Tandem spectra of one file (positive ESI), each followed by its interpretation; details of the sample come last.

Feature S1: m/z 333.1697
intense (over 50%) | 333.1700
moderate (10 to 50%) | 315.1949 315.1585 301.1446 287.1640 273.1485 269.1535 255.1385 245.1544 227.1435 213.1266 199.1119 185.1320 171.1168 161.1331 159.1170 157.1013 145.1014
Composition C19H25O5+; not identified further. Eluted at 8.2 min.
Fragment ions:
  333.1700 C19H25O5+ (precursor)
  315.1585 C19H23O4+ loss of H2O
  287.1640 C18H23O3+ loss of CH2O2
  273.1485 C17H21O3+ loss of C2H4O2
  269.1535 C18H21O2+ loss of CH2O2 + H2O
  255.1385 C17H19O2+ loss of C2H6O3
  245.1544 C16H21O2+ loss of C3H4O3
  227.1435 C16H19O+ loss of C3H6O4
  213.1266 C15H17O+ loss of C4H8O4
  199.1119 C14H15O+ loss of C5H10O4
  185.1320 C14H17+ loss of C5H8O5
  171.1168 C13H15+ loss of C6H10O5
  161.1331 C12H17+ loss of C7H8O5
  159.1170 C12H15+ loss of C7H10O5
  157.1013 C12H13+ loss of C7H12O5
  145.1014 C11H13+ loss of C8H12O5

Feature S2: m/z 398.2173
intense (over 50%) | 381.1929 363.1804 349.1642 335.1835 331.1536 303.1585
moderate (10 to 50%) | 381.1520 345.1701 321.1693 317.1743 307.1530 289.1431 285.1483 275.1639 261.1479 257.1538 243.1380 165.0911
C20H32NO7+; most likely C20H28O7 as [M+NH4]+. No structure assigned. Eluted at 8.2 min.
Fragment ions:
  363.1804 C20H27O6+ loss of H2O + NH3
  349.1642 C19H25O6+ loss of CH7NO
  345.1701 C20H25O5+ loss of 2 H2O + NH3
  331.1536 C19H23O5+ loss of CH9NO2
  321.1693 C18H25O5+ loss of C2H7NO2
  317.1743 C19H25O4+ loss of CH7NO3
  307.1530 C17H23O5+ loss of C3H9NO2
  303.1585 C18H23O4+ loss of C2H9NO3
  289.1431 C17H21O4+ loss of C3H11NO3
  285.1483 C18H21O3+ loss of C2H11NO4
  275.1639 C17H23O3+ loss of C3H9NO4
  261.1479 C16H21O3+ loss of C4H11NO4
  257.1538 C17H21O2+ loss of C3H11NO5
  165.0911 C10H13O2+

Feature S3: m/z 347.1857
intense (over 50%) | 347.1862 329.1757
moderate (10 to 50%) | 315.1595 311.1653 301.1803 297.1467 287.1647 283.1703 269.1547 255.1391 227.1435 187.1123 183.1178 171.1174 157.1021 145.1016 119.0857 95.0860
Composition C20H27O5+; not identified further. Eluted at 8.2 min.
Fragment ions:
  347.1862 C20H27O5+ (precursor)
  329.1757 C20H25O4+ loss of H2O
  315.1595 C19H23O4+ loss of CH4O
  301.1803 C19H25O3+ loss of CH2O2
  287.1647 C18H23O3+ loss of C2H4O2
  227.1435 C16H19O+ loss of C4H8O4
  187.1123 C13H15O+ loss of C7H12O4
  171.1174 C13H15+ loss of C7H12O5
  157.1021 C12H13+ loss of C8H14O5
  145.1016 C11H13+
  119.0857 C9H11+
  95.0860 C7H11+

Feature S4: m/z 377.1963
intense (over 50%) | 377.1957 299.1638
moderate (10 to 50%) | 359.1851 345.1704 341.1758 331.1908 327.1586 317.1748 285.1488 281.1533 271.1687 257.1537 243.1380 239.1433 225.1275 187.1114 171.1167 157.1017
Composition C21H29O6+; not identified further. Eluted at 8.2 min.
Fragment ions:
  377.1957 C21H29O6+ (precursor)
  359.1851 C21H27O5+ loss of H2O
  345.1704 C20H25O5+ loss of CH4O
  341.1758 C21H25O4+ loss of 2 H2O
  331.1908 C20H27O4+ loss of CH2O2
  327.1586 C20H23O4+ loss of CH6O2
  317.1748 C19H25O4+ loss of C2H4O2
  299.1638 C19H23O3+ loss of C2H6O3
  285.1488 C18H21O3+ loss of C3H8O3
  281.1533 C19H21O2+ loss of C2H8O4
  271.1687 C18H23O2+ loss of C3H6O4
  257.1537 C17H21O2+ loss of C4H8O4
  243.1380 C16H19O2+ loss of C5H10O4
  239.1433 C17H19O+ loss of C4H10O5
  225.1275 C16H17O+ loss of C5H12O5
  187.1114 C13H15O+ loss of C8H14O5
  171.1167 C13H15+
  157.1017 C12H13+

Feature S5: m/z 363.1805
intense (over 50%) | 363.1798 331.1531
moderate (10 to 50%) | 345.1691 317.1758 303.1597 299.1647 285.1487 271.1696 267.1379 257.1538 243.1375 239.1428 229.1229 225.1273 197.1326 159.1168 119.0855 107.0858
Composition C20H27O6+; not identified further. Eluted at 8.3 min.
Fragment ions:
  363.1798 C20H27O6+ (precursor)
  345.1691 C20H25O5+ loss of H2O
  331.1531 C19H23O5+ loss of CH4O
  303.1597 C18H23O4+ loss of C2H4O2
  299.1647 C19H23O3+ loss of CH2O2 + H2O
  285.1487 C18H21O3+ loss of C2H6O3
  271.1696 C18H23O2+ loss of C2H4O4
  267.1379 C18H19O2+ loss of C2H8O4
  257.1538 C17H21O2+ loss of C3H6O4
  243.1375 C16H19O2+ loss of C4H8O4
  239.1428 C17H19O+ loss of C3H8O5
  229.1229 C15H17O2+ loss of C5H10O4
  225.1273 C16H17O+ loss of C4H10O5
  197.1326 C15H17+ loss of C5H10O6
  159.1168 C12H15+
  119.0855 C9H11+
  107.0858 C8H11+

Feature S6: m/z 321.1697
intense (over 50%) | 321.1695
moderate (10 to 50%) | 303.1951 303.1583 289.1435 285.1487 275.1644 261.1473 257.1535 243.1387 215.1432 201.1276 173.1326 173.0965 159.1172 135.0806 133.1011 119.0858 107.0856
Composition C18H25O5+; not identified further. Eluted at 8.3 min.
Fragment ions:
  321.1695 C18H25O5+ (precursor)
  303.1583 C18H23O4+ loss of H2O
  289.1435 C17H21O4+ loss of CH4O
  285.1487 C18H21O3+ loss of 2 H2O
  275.1644 C17H23O3+ loss of CH2O2
  257.1535 C17H21O2+ loss of CH2O2 + H2O
  243.1387 C16H19O2+ loss of C2H6O3
  215.1432 C15H19O+ loss of C3H6O4
  201.1276 C14H17O+ loss of C4H8O4
  173.1326 C13H17+ loss of C5H8O5
  173.0965 C12H13O+ loss of C6H12O4
  159.1172 C12H15+ loss of C6H10O5
  135.0806 C9H11O+ loss of C9H14O4
  133.1011 C10H13+ loss of C8H12O5
  119.0858 C9H11+
  107.0856 C8H11+

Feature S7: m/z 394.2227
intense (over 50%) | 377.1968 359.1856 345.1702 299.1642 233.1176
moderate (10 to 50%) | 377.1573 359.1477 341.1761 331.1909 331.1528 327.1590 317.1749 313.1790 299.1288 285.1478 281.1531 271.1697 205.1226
C21H32NO6+; most likely C21H28O6 as [M+NH4]+. No structure assigned. Eluted at 8.3 min.
Fragment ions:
  377.1968 C21H29O6+ loss of NH3
  359.1856 C21H27O5+ loss of H2O + NH3
  345.1702 C20H25O5+ loss of CH7NO
  331.1909 C20H27O4+ loss of CH5NO2
  327.1590 C20H23O4+ loss of CH9NO2
  317.1749 C19H25O4+ loss of C2H7NO2
  313.1790 C20H25O3+ loss of CH7NO3
  299.1642 C19H23O3+ loss of C2H9NO3
  285.1478 C18H21O3+ loss of C3H11NO3
  281.1531 C19H21O2+ loss of C2H11NO4
  271.1697 C18H23O2+ loss of C3H9NO4
  233.1176 C14H17O3+ loss of C7H15NO3
  205.1226 C13H17O2+ loss of C8H15NO4

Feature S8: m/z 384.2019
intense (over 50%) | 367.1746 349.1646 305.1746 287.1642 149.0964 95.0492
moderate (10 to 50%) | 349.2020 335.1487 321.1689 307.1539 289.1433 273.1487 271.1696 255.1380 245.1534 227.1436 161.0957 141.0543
C19H30NO7+; most likely C19H26O7 as [M+NH4]+. No structure assigned. Eluted at 8.3 min.
Fragment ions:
  367.1746 C19H27O7+ loss of NH3
  349.1646 C19H25O6+ loss of H2O + NH3
  335.1487 C18H23O6+ loss of CH7NO
  321.1689 C18H25O5+ loss of CH5NO2
  307.1539 C17H23O5+ loss of C2H7NO2
  305.1746 C18H25O4+ loss of CH5NO3
  289.1433 C17H21O4+ loss of C2H9NO3
  287.1642 C18H23O3+ loss of CH7NO4
  273.1487 C17H21O3+ loss of C2H9NO4
  271.1696 C18H23O2+ loss of CH7NO5
  255.1380 C17H19O2+ loss of C2H11NO5
  245.1534 C16H21O2+ loss of C3H9NO5
  227.1436 C16H19O+ loss of C3H11NO6
  161.0957 C11H13O+
  149.0964 C10H13O+
  141.0543 C7H9O3+
  95.0492 C6H7O+

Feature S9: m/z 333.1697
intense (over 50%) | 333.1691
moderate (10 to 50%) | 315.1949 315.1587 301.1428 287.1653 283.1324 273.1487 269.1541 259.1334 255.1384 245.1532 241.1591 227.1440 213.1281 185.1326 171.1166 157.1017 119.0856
Composition C19H25O5+; not identified further. Eluted at 8.3 min.
Fragment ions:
  333.1691 C19H25O5+ (precursor)
  315.1587 C19H23O4+ loss of H2O
  301.1428 C18H21O4+ loss of CH4O
  283.1324 C18H19O3+ loss of CH6O2
  273.1487 C17H21O3+ loss of C2H4O2
  269.1541 C18H21O2+ loss of CH2O2 + H2O
  259.1334 C16H19O3+ loss of C3H6O2
  255.1384 C17H19O2+ loss of C2H6O3
  245.1532 C16H21O2+ loss of C3H4O3
  241.1591 C17H21O+ loss of C2H4O4
  227.1440 C16H19O+ loss of C3H6O4
  213.1281 C15H17O+ loss of C4H8O4
  185.1326 C14H17+ loss of C5H8O5
  171.1166 C13H15+ loss of C6H10O5
  157.1017 C12H13+ loss of C7H12O5
  119.0856 C9H11+

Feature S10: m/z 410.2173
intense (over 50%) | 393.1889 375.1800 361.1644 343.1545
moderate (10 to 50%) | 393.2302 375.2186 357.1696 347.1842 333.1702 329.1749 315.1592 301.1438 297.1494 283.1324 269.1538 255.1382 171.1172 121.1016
C21H32NO7+; most likely C21H28O7 as [M+NH4]+. No structure assigned. Eluted at 8.3 min.
Fragment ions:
  375.1800 C21H27O6+ loss of H2O + NH3
  361.1644 C20H25O6+ loss of CH7NO
  357.1696 C21H25O5+ loss of 2 H2O + NH3
  347.1842 C20H27O5+ loss of CH5NO2
  343.1545 C20H23O5+ loss of CH9NO2
  333.1702 C19H25O5+ loss of C2H7NO2
  329.1749 C20H25O4+ loss of CH7NO3
  315.1592 C19H23O4+ loss of C2H9NO3
  301.1438 C18H21O4+ loss of C3H11NO3
  297.1494 C19H21O3+ loss of C2H11NO4
  283.1324 C18H19O3+ loss of C3H13NO4
  269.1538 C18H21O2+ loss of C3H11NO5
  171.1172 C13H15+
  121.1016 C9H13+

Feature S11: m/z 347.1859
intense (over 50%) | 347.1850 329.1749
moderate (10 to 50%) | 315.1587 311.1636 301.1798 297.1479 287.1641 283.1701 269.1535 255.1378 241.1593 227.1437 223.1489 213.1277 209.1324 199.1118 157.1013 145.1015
Composition C20H27O5+; not identified further. Eluted at 8.3 min.
Fragment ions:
  347.1850 C20H27O5+ (precursor)
  329.1749 C20H25O4+ loss of H2O
  315.1587 C19H23O4+ loss of CH4O
  311.1636 C20H23O3+ loss of 2 H2O
  301.1798 C19H25O3+ loss of CH2O2
  297.1479 C19H21O3+ loss of CH6O2
  287.1641 C18H23O3+ loss of C2H4O2
  283.1701 C19H23O2+ loss of CH2O2 + H2O
  269.1535 C18H21O2+ loss of C2H6O3
  255.1378 C17H19O2+ loss of C3H8O3
  241.1593 C17H21O+ loss of C3H6O4
  227.1437 C16H19O+ loss of C4H8O4
  223.1489 C17H19+ loss of C3H8O5
  213.1277 C15H17O+ loss of C5H10O4
  209.1324 C16H17+ loss of C4H10O5
  199.1118 C14H15O+ loss of C6H12O4
  157.1013 C12H13+ loss of C8H14O5
  145.1015 C11H13+

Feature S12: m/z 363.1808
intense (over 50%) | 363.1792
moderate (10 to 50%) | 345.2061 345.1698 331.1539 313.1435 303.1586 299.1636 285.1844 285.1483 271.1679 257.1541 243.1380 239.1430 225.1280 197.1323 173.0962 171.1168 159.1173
Composition C20H27O6+; not identified further. Eluted at 8.4 min.
Fragment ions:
  363.1792 C20H27O6+ (precursor)
  345.1698 C20H25O5+ loss of H2O
  331.1539 C19H23O5+ loss of CH4O
  313.1435 C19H21O4+ loss of CH6O2
  303.1586 C18H23O4+ loss of C2H4O2
  299.1636 C19H23O3+ loss of CH2O2 + H2O
  285.1844 C19H25O2+ loss of CH2O4
  285.1483 C18H21O3+ loss of C2H6O3
  257.1541 C17H21O2+ loss of C3H6O4
  243.1380 C16H19O2+ loss of C4H8O4
  239.1430 C17H19O+ loss of C3H8O5
  225.1280 C16H17O+ loss of C4H10O5
  197.1323 C15H17+ loss of C5H10O6
  173.0962 C12H13O+ loss of C8H14O5
  171.1168 C13H15+ loss of C7H12O6
  159.1173 C12H15+

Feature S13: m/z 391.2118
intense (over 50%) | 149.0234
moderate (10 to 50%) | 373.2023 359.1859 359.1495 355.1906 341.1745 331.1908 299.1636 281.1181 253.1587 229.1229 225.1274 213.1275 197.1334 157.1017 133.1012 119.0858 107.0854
Composition C22H31O6+; not identified further. Eluted at 8.4 min.
Fragment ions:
  359.1859 C21H27O5+ loss of CH4O
  355.1906 C22H27O4+ loss of 2 H2O
  341.1745 C21H25O4+ loss of CH6O2
  331.1908 C20H27O4+ loss of C2H4O2
  299.1636 C19H23O3+ loss of C3H8O3
  253.1587 C18H21O+ loss of C4H10O5
  229.1229 C15H17O2+ loss of C7H14O4
  225.1274 C16H17O+ loss of C6H14O5
  213.1275 C15H17O+ loss of C7H14O5
  197.1334 C15H17+ loss of C7H14O6
  157.1017 C12H13+
  149.0234 C8H5O3+
  133.1012 C10H13+
  119.0858 C9H11+
  107.0854 C8H11+

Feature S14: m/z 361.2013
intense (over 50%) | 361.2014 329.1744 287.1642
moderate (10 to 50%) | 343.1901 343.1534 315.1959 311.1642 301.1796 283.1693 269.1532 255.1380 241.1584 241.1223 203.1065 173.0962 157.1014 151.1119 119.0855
Composition C21H29O5+; not identified further. Eluted at 8.4 min.
Fragment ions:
  361.2014 C21H29O5+ (precursor)
  343.1901 C21H27O4+ loss of H2O
  329.1744 C20H25O4+ loss of CH4O
  315.1959 C20H27O3+ loss of CH2O2
  311.1642 C20H23O3+ loss of CH6O2
  301.1796 C19H25O3+ loss of C2H4O2
  287.1642 C18H23O3+ loss of C3H6O2
  283.1693 C19H23O2+ loss of C2H6O3
  269.1532 C18H21O2+ loss of C3H8O3
  255.1380 C17H19O2+ loss of C4H10O3
  241.1584 C17H21O+ loss of C4H8O4
  241.1223 C16H17O2+ loss of C5H12O3
  203.1065 C13H15O2+ loss of C8H14O3
  173.0962 C12H13O+ loss of C9H16O4
  157.1014 C12H13+
  151.1119 C10H15O+
  119.0855 C9H11+

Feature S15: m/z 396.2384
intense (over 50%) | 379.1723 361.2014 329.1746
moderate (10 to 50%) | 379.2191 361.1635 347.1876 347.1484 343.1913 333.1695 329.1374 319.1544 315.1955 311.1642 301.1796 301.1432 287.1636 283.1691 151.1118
C21H34NO6+; most likely C21H30O6 as [M+NH4]+. No structure assigned. Eluted at 8.4 min.
Fragment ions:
  361.2014 C21H29O5+ loss of H2O + NH3
  343.1913 C21H27O4+ loss of 2 H2O + NH3
  333.1695 C19H25O5+ loss of C2H9NO
  329.1746 C20H25O4+ loss of CH9NO2
  319.1544 C18H23O5+ loss of C3H11NO
  315.1955 C20H27O3+ loss of CH7NO3
  311.1642 C20H23O3+ loss of CH11NO3
  301.1796 C19H25O3+ loss of C2H9NO3
  301.1432 C18H21O4+ loss of C3H13NO2
  287.1636 C18H23O3+ loss of C3H11NO3
  283.1691 C19H23O2+ loss of C2H11NO4
  151.1118 C10H15O+

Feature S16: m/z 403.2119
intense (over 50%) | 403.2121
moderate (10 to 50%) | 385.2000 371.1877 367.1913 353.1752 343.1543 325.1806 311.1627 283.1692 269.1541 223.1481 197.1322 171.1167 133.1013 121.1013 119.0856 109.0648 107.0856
Composition C23H31O6+; not identified further. Eluted at 8.4 min.
Fragment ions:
  403.2121 C23H31O6+ (precursor)
  385.2000 C23H29O5+ loss of H2O
  367.1913 C23H27O4+ loss of 2 H2O
  353.1752 C22H25O4+ loss of CH6O2
  343.1543 C20H23O5+ loss of C3H8O
  325.1806 C21H25O3+ loss of C2H6O3
  283.1692 C19H23O2+ loss of C4H8O4
  269.1541 C18H21O2+ loss of C5H10O4
  223.1481 C17H19+ loss of C6H12O6
  197.1322 C15H17+
  171.1167 C13H15+
  133.1013 C10H13+
  121.1013 C9H13+
  119.0856 C9H11+
  109.0648 C7H9O+
  107.0856 C8H11+

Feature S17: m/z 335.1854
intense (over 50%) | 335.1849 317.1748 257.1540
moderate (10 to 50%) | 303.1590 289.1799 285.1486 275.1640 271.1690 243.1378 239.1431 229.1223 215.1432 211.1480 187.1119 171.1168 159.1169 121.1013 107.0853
Composition C19H27O5+; not identified further. Eluted at 8.4 min.
Fragment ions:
  335.1849 C19H27O5+ (precursor)
  317.1748 C19H25O4+ loss of H2O
  303.1590 C18H23O4+ loss of CH4O
  289.1799 C18H25O3+ loss of CH2O2
  285.1486 C18H21O3+ loss of CH6O2
  275.1640 C17H23O3+ loss of C2H4O2
  271.1690 C18H23O2+ loss of CH2O2 + H2O
  257.1540 C17H21O2+ loss of C2H6O3
  243.1378 C16H19O2+ loss of C3H8O3
  239.1431 C17H19O+ loss of C2H8O4
  229.1223 C15H17O2+ loss of C4H10O3
  215.1432 C15H19O+ loss of C4H8O4
  211.1480 C16H19+ loss of C3H8O5
  187.1119 C13H15O+ loss of C6H12O4
  171.1168 C13H15+ loss of C6H12O5
  159.1169 C12H15+ loss of C7H12O5
  121.1013 C9H13+
  107.0853 C8H11+

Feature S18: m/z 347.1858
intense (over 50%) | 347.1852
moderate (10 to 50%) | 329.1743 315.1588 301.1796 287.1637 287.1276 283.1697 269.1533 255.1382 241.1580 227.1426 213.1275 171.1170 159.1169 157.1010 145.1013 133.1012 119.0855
Composition C20H27O5+; not identified further. Eluted at 8.4 min.
Fragment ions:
  347.1852 C20H27O5+ (precursor)
  329.1743 C20H25O4+ loss of H2O
  315.1588 C19H23O4+ loss of CH4O
  301.1796 C19H25O3+ loss of CH2O2
  287.1637 C18H23O3+ loss of C2H4O2
  287.1276 C17H19O4+ loss of C3H8O
  283.1697 C19H23O2+ loss of CH2O2 + H2O
  269.1533 C18H21O2+ loss of C2H6O3
  255.1382 C17H19O2+ loss of C3H8O3
  241.1580 C17H21O+ loss of C3H6O4
  227.1426 C16H19O+ loss of C4H8O4
  213.1275 C15H17O+ loss of C5H10O4
  171.1170 C13H15+ loss of C7H12O5
  159.1169 C12H15+ loss of C8H12O5
  157.1010 C12H13+ loss of C8H14O5
  145.1013 C11H13+
  133.1012 C10H13+
  119.0855 C9H11+

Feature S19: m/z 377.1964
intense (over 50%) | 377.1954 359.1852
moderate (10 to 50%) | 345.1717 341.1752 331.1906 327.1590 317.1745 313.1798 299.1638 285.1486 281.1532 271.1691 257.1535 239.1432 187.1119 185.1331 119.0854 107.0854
Composition C21H29O6+; not identified further. Eluted at 8.4 min.
Fragment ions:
  377.1954 C21H29O6+ (precursor)
  359.1852 C21H27O5+ loss of H2O
  341.1752 C21H25O4+ loss of 2 H2O
  331.1906 C20H27O4+ loss of CH2O2
  327.1590 C20H23O4+ loss of CH6O2
  317.1745 C19H25O4+ loss of C2H4O2
  313.1798 C20H25O3+ loss of CH2O2 + H2O
  299.1638 C19H23O3+ loss of C2H6O3
  285.1486 C18H21O3+ loss of C3H8O3
  281.1532 C19H21O2+ loss of C2H8O4
  271.1691 C18H23O2+ loss of C3H6O4
  257.1535 C17H21O2+ loss of C4H8O4
  239.1432 C17H19O+ loss of C4H10O5
  187.1119 C13H15O+ loss of C8H14O5
  185.1331 C14H17+ loss of C7H12O6
  119.0854 C9H11+
  107.0854 C8H11+

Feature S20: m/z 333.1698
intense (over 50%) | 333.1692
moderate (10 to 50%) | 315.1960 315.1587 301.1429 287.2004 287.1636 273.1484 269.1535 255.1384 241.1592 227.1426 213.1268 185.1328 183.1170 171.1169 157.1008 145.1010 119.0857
Composition C19H25O5+; not identified further. Eluted at 8.5 min.
Fragment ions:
  333.1692 C19H25O5+ (precursor)
  315.1587 C19H23O4+ loss of H2O
  301.1429 C18H21O4+ loss of CH4O
  287.1636 C18H23O3+ loss of CH2O2
  273.1484 C17H21O3+ loss of C2H4O2
  269.1535 C18H21O2+ loss of CH2O2 + H2O
  255.1384 C17H19O2+ loss of C2H6O3
  241.1592 C17H21O+ loss of C2H4O4
  227.1426 C16H19O+ loss of C3H6O4
  213.1268 C15H17O+ loss of C4H8O4
  185.1328 C14H17+ loss of C5H8O5
  183.1170 C14H15+ loss of C5H10O5
  171.1169 C13H15+ loss of C6H10O5
  157.1008 C12H13+ loss of C7H12O5
  145.1010 C11H13+ loss of C8H12O5
  119.0857 C9H11+

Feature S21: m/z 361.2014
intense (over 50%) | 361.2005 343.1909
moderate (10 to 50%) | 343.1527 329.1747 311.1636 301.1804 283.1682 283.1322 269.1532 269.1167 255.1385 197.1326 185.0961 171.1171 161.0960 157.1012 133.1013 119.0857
Composition C21H29O5+; not identified further. Eluted at 8.5 min.
Fragment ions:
  361.2005 C21H29O5+ (precursor)
  343.1909 C21H27O4+ loss of H2O
  329.1747 C20H25O4+ loss of CH4O
  311.1636 C20H23O3+ loss of CH6O2
  301.1804 C19H25O3+ loss of C2H4O2
  283.1322 C18H19O3+ loss of C3H10O2
  269.1532 C18H21O2+ loss of C3H8O3
  255.1385 C17H19O2+ loss of C4H10O3
  197.1326 C15H17+ loss of C6H12O5
  185.0961 C13H13O+ loss of C8H16O4
  171.1171 C13H15+ loss of C8H14O5
  161.0960 C11H13O+
  157.1012 C12H13+
  133.1013 C10H13+
  119.0857 C9H11+

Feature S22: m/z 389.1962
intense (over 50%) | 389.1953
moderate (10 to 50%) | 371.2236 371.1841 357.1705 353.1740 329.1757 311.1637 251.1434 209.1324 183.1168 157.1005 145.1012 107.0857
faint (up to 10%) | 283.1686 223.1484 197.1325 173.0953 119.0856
Composition C22H29O6+; not identified further. Eluted at 8.5 min.
Fragment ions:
  389.1953 C22H29O6+ (precursor)
  371.1841 C22H27O5+ loss of H2O
  357.1705 C21H25O5+ loss of CH4O
  353.1740 C22H25O4+ loss of 2 H2O
  329.1757 C20H25O4+ loss of C2H4O2
  311.1637 C20H23O3+ loss of C2H6O3
  283.1686 C19H23O2+ loss of C3H6O4
  251.1434 C18H19O+ loss of C4H10O5
  223.1484 C17H19+ loss of C5H10O6
  209.1324 C16H17+ loss of C6H12O6
  197.1325 C15H17+ loss of C7H12O6
  183.1168 C14H15+
  173.0953 C12H13O+
  157.1005 C12H13+
  145.1012 C11H13+
  119.0856 C9H11+
  107.0857 C8H11+

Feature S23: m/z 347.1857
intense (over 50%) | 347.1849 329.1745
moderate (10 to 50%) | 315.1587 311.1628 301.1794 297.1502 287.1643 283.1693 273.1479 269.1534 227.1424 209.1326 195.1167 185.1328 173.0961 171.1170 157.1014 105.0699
Composition C20H27O5+; not identified further. Eluted at 8.5 min.
Fragment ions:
  347.1849 C20H27O5+ (precursor)
  329.1745 C20H25O4+ loss of H2O
  315.1587 C19H23O4+ loss of CH4O
  301.1794 C19H25O3+ loss of CH2O2
  287.1643 C18H23O3+ loss of C2H4O2
  283.1693 C19H23O2+ loss of CH2O2 + H2O
  273.1479 C17H21O3+ loss of C3H6O2
  269.1534 C18H21O2+ loss of C2H6O3
  227.1424 C16H19O+ loss of C4H8O4
  209.1326 C16H17+ loss of C4H10O5
  195.1167 C15H15+ loss of C5H12O5
  185.1328 C14H17+ loss of C6H10O5
  173.0961 C12H13O+ loss of C8H14O4
  171.1170 C13H15+ loss of C7H12O5
  157.1014 C12H13+ loss of C8H14O5
  105.0699 C8H9+

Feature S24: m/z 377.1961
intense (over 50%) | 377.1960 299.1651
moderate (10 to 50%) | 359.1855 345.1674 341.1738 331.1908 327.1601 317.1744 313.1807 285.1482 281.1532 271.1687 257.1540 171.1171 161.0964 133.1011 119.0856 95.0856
C21H29O6+; most likely C21H28O6 as [M+H]+. No structure assigned. Class: Prenol lipids. Eluted at 8.5 min.
Fragment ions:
  377.1960 C21H29O6+ (precursor)
  359.1855 C21H27O5+ loss of H2O
  341.1738 C21H25O4+ loss of 2 H2O
  331.1908 C20H27O4+ loss of CH2O2
  327.1601 C20H23O4+ loss of CH6O2
  317.1744 C19H25O4+ loss of C2H4O2
  313.1807 C20H25O3+ loss of CH2O2 + H2O
  299.1651 C19H23O3+ loss of C2H6O3
  285.1482 C18H21O3+ loss of C3H8O3
  281.1532 C19H21O2+ loss of C2H8O4
  271.1687 C18H23O2+ loss of C3H6O4
  257.1540 C17H21O2+ loss of C4H8O4
  171.1171 C13H15+
  161.0964 C11H13O+
  133.1011 C10H13+
  119.0856 C9H11+
  95.0856 C7H11+

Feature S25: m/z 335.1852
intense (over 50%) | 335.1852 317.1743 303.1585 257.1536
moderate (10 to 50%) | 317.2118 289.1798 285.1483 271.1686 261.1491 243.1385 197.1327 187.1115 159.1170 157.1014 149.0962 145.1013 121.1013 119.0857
Composition C19H27O5+; not identified further. Eluted at 8.5 min.
Fragment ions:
  335.1852 C19H27O5+ (precursor)
  317.1743 C19H25O4+ loss of H2O
  303.1585 C18H23O4+ loss of CH4O
  289.1798 C18H25O3+ loss of CH2O2
  285.1483 C18H21O3+ loss of CH6O2
  271.1686 C18H23O2+ loss of CH2O2 + H2O
  261.1491 C16H21O3+ loss of C3H6O2
  257.1536 C17H21O2+ loss of C2H6O3
  243.1385 C16H19O2+ loss of C3H8O3
  197.1327 C15H17+ loss of C4H10O5
  187.1115 C13H15O+ loss of C6H12O4
  159.1170 C12H15+ loss of C7H12O5
  157.1014 C12H13+ loss of C7H14O5
  149.0962 C10H13O+ loss of C9H14O4
  145.1013 C11H13+ loss of C8H14O5
  121.1013 C9H13+
  119.0857 C9H11+

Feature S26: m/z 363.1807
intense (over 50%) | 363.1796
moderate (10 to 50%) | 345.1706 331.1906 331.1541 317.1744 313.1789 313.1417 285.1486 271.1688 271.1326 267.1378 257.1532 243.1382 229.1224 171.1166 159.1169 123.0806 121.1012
C20H27O6+; most likely C20H26O6 as [M+H]+. No structure assigned. Eluted at 8.6 min.
Fragment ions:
  363.1796 C20H27O6+ (precursor)
  345.1706 C20H25O5+ loss of H2O
  331.1541 C19H23O5+ loss of CH4O
  317.1744 C19H25O4+ loss of CH2O2
  285.1486 C18H21O3+ loss of C2H6O3
  271.1688 C18H23O2+ loss of C2H4O4
  271.1326 C17H19O3+ loss of C3H8O3
  267.1378 C18H19O2+ loss of C2H8O4
  257.1532 C17H21O2+ loss of C3H6O4
  243.1382 C16H19O2+ loss of C4H8O4
  229.1224 C15H17O2+ loss of C5H10O4
  171.1166 C13H15+ loss of C7H12O6
  159.1169 C12H15+
  123.0806 C8H11O+
  121.1012 C9H13+

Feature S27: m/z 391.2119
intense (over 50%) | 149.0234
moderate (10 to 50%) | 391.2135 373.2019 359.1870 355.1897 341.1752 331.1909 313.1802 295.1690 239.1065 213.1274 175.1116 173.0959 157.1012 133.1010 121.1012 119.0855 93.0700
Composition C22H31O6+; not identified further. Class: Prenol lipids. Eluted at 8.6 min.
Fragment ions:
  391.2135 C22H31O6+ (precursor)
  373.2019 C22H29O5+ loss of H2O
  355.1897 C22H27O4+ loss of 2 H2O
  341.1752 C21H25O4+ loss of CH6O2
  331.1909 C20H27O4+ loss of C2H4O2
  313.1802 C20H25O3+ loss of C2H6O3
  295.1690 C20H23O2+ loss of C2H8O4
  213.1274 C15H17O+ loss of C7H14O5
  175.1116 C12H15O+
  173.0959 C12H13O+
  157.1012 C12H13+
  149.0234 C8H5O3+
  133.1010 C10H13+
  121.1012 C9H13+
  119.0855 C9H11+
  93.0700 C7H9+

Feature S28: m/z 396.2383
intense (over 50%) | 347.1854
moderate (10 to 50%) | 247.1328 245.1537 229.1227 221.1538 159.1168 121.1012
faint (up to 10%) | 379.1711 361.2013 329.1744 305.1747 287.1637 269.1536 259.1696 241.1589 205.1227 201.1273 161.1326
C21H34NO6+; most likely C21H30O6 as [M+NH4]+. No structure assigned. Eluted at 8.6 min.
Fragment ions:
  361.2013 C21H29O5+ loss of H2O + NH3
  347.1854 C20H27O5+ loss of CH7NO
  329.1744 C20H25O4+ loss of CH9NO2
  305.1747 C18H25O4+ loss of C3H9NO2
  287.1637 C18H23O3+ loss of C3H11NO3
  269.1536 C18H21O2+ loss of C3H13NO4
  259.1696 C17H23O2+ loss of C4H11NO4
  247.1328 C15H19O3+ loss of C6H15NO3
  245.1537 C16H21O2+ loss of C5H13NO4
  221.1538 C14H21O2+ loss of C7H13NO4
  205.1227 C13H17O2+ loss of C8H17NO4
  201.1273 C14H17O+ loss of C7H17NO5
  161.1326 C12H17+
  159.1168 C12H15+
  121.1012 C9H13+

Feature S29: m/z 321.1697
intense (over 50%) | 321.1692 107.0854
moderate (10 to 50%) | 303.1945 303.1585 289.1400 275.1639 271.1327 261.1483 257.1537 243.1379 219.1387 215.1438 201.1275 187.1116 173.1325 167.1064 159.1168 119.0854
C18H25O5+; most likely C18H24O5 as [M+H]+. No structure assigned. Eluted at 8.6 min.
Fragment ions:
  321.1692 C18H25O5+ (precursor)
  303.1585 C18H23O4+ loss of H2O
  275.1639 C17H23O3+ loss of CH2O2
  271.1327 C17H19O3+ loss of CH6O2
  261.1483 C16H21O3+ loss of C2H4O2
  257.1537 C17H21O2+ loss of CH2O2 + H2O
  243.1379 C16H19O2+ loss of C2H6O3
  219.1387 C14H19O2+ loss of C4H6O3
  215.1438 C15H19O+ loss of C3H6O4
  201.1275 C14H17O+ loss of C4H8O4
  187.1116 C13H15O+ loss of C5H10O4
  173.1325 C13H17+ loss of C5H8O5
  167.1064 C10H15O2+ loss of C8H10O3
  159.1168 C12H15+ loss of C6H10O5
  119.0854 C9H11+
  107.0854 C8H11+

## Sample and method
Source given for the study: environmental samples
Instrument: Q Exactive
Preparation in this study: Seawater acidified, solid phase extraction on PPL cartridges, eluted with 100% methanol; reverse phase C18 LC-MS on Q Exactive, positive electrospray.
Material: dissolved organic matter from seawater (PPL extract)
Extract: solid phase extraction (PPL), methanol
Method: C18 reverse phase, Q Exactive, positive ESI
Study: Lab ETNP 2017 and 2018
Tags: DOM, marine metabolomes
Repository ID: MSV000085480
